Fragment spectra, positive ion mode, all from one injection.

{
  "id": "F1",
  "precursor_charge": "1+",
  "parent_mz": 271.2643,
  "peaks": {"55.055": [100, "C4H7+"], "57.071": [527, "C4H9+"], "69.071": [231, "C5H9+"], "71.087": [327, "C5H11+"], "81.071": [80, "C6H9+"], "83.086": [215, "C6H11+"], "85.102": [161, "C6H13+"], "89.060": 78, "95.086": [87, "C7H11+"], "97.102": [130, "C7H13+"], "103.076": [374, "C5H11O2+"], "107.086": [79, "C8H11+"], "117.091": [223, "C6H13O2+"], "271.263": [999, "C17H35O2+ precursor"]}
}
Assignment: Ion C17H35O2+, likely [M+H]+ of C17H34O2; structure open. Likely class: Fatty Acyls. Estimated probability 0.99. Observed at 561 s.
Possible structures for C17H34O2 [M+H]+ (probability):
Methyl hexadecanoate, CCCCCCCCCCCCCCCC(=O)OC: 0.38
none of these: 0.62

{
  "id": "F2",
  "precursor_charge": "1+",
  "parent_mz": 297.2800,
  "peaks": {"57.071": [555, "C4H9+"], "69.071": [923, "C5H9+"], "71.086": [594, "C5H11+"], "81.071": [418, "C6H9+"], "83.086": [999, "C6H11+"], "95.086": [777, "C7H11+"], "97.102": [729, "C7H13+"], "107.086": [380, "C8H11+"], "121.102": [614, "C9H13+"], "135.117": [774, "C10H15+"], "149.133": [608, "C11H17+"], "247.243": [433, "C18H31+"], "265.253": 407, "283.032": 497}
}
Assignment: The ion is C19H37O2+. Likely class: Fatty Acyls. Estimated probability 1.00. Observed at 557 s.

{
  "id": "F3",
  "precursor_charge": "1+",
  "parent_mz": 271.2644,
  "peaks": {"55.055": [109, "C4H7+"], "57.071": [531, "C4H9+"], "69.071": [206, "C5H9+"], "71.087": [308, "C5H11+"], "81.071": [89, "C6H9+"], "83.086": [196, "C6H11+"], "85.102": [168, "C6H13+"], "95.086": [87, "C7H11+"], "97.102": [149, "C7H13+"], "103.076": [423, "C5H11O2+"], "117.091": [200, "C6H13O2+"], "131.107": [64, "C7H15O2+"], "135.117": [65, "C10H15+"], "271.263": [999, "C17H35O2+ precursor"]}
}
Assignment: Ion C17H35O2+, likely [M+H]+ of C17H34O2; structure open. Likely class: Fatty Acyls. Estimated probability 0.99. Observed at 558 s.
Possible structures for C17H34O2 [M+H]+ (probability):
Methyl hexadecanoate, CCCCCCCCCCCCCCCC(=O)OC: 0.38
none of these: 0.62

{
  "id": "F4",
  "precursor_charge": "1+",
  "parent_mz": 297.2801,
  "peaks": {"69.071": [924, "C5H9+"], "71.087": [662, "C5H11+"], "81.071": [780, "C6H9+"], "83.086": [968, "C6H11+"], "95.086": [772, "C7H11+"], "97.066": [470, "C6H9O+"], "97.102": [877, "C7H13+"], "109.102": [591, "C8H13+"], "121.102": [850, "C9H13+"], "135.117": [999, "C10H15+"], "149.133": [621, "C11H17+"], "247.241": 941, "265.253": 519, "283.032": 499}
}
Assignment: The ion is C19H37O2+. Likely class: Fatty Acyls. Estimated probability 1.00. Observed at 559 s.

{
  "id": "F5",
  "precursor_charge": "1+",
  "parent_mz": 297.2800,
  "peaks": {"57.071": [788, "C4H9+"], "69.071": [890, "C5H9+"], "71.087": [730, "C5H11+"], "81.071": [680, "C6H9+"], "83.086": [926, "C6H11+"], "95.087": [692, "C7H11+"], "97.102": [881, "C7H13+"], "107.086": [415, "C8H11+"], "109.102": [518, "C8H13+"], "111.118": [610, "C8H15+"], "121.101": [939, "C9H13+"], "135.117": [999, "C10H15+"], "149.134": [575, "C11H17+"], "247.243": [901, "C18H31+"]}
}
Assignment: The ion is C19H37O2+. Likely class: Fatty Acyls. Estimated probability 1.00. Observed at 560 s.

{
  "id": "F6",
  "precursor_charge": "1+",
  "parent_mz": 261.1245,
  "peaks": {"70.066": [823, "C4H8N+ pyrrolinium (proline/pyrrolidine immonium)"], "98.061": [135, "C5H8NO+"], "107.050": [194, "C7H7O+ hydroxybenzyl"], "136.076": [999, "C8H10NO+ tyrosine immonium"], "155.082": [190, "C7H11N2O2+"], "233.129": [52, "C13H17N2O2+"], "237.909": 48, "261.123": [730, "C14H17N2O3+ precursor"]}
}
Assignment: [M+H]+, C14H16N2O3, C1CC2C(O)=NC(Cc3ccc(O)cc3)C(=O)N2C1, cyclo(tyrosyl-prolyl) [level 2]. (Organic acids and derivatives > Carboxylic acids and derivatives). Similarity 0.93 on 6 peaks. Observed at 557 s.

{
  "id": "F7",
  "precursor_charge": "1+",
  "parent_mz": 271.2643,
  "peaks": {"55.055": [89, "C4H7+"], "57.071": [510, "C4H9+"], "69.071": [224, "C5H9+"], "71.086": [298, "C5H11+"], "81.071": [75, "C6H9+"], "83.086": [175, "C6H11+"], "85.102": [163, "C6H13+"], "95.086": [81, "C7H11+"], "97.065": [63, "C6H9O+"], "97.102": [141, "C7H13+"], "103.076": [371, "C5H11O2+"], "117.091": [231, "C6H13O2+"], "131.107": [59, "C7H15O2+"], "271.263": [999, "C17H35O2+ precursor"]}
}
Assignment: Ion C17H35O2+, likely [M+H]+ of C17H34O2; structure open. Likely class: Fatty Acyls. Estimated probability 0.99. Observed at 560 s.
Possible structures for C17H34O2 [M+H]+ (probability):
Methyl hexadecanoate, CCCCCCCCCCCCCCCC(=O)OC: 0.38
none of these: 0.62

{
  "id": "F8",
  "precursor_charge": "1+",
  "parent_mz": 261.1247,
  "peaks": {"70.066": [741, "C4H8N+ pyrrolinium (proline/pyrrolidine immonium)"], "85.979": 49, "98.061": [73, "C5H8NO+"], "107.050": [215, "C7H7O+ hydroxybenzyl"], "136.076": [999, "C8H10NO+ tyrosine immonium"], "137.077": 58, "155.082": [196, "C7H11N2O2+"], "233.130": [55, "C13H17N2O2+"], "237.909": 77, "261.124": [783, "C14H17N2O3+ precursor"]}
}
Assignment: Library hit: cyclo(tyrosyl-prolyl); C14H16N2O3; [M+H]+; O=C1C(Cc2ccc(O)cc2)N=C(O)C2CCCN12. Class: Carboxylic acids and derivatives. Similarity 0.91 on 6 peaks. Observed at 559 s.

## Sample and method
Source: Streptomyces coelicolor
Mass spectrometer: Diones UltiMate 3000
Study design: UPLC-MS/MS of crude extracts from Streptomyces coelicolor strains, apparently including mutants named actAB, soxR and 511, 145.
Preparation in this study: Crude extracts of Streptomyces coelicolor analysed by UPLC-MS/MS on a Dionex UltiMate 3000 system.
Study: Streptomyces data August 2019
MassIVE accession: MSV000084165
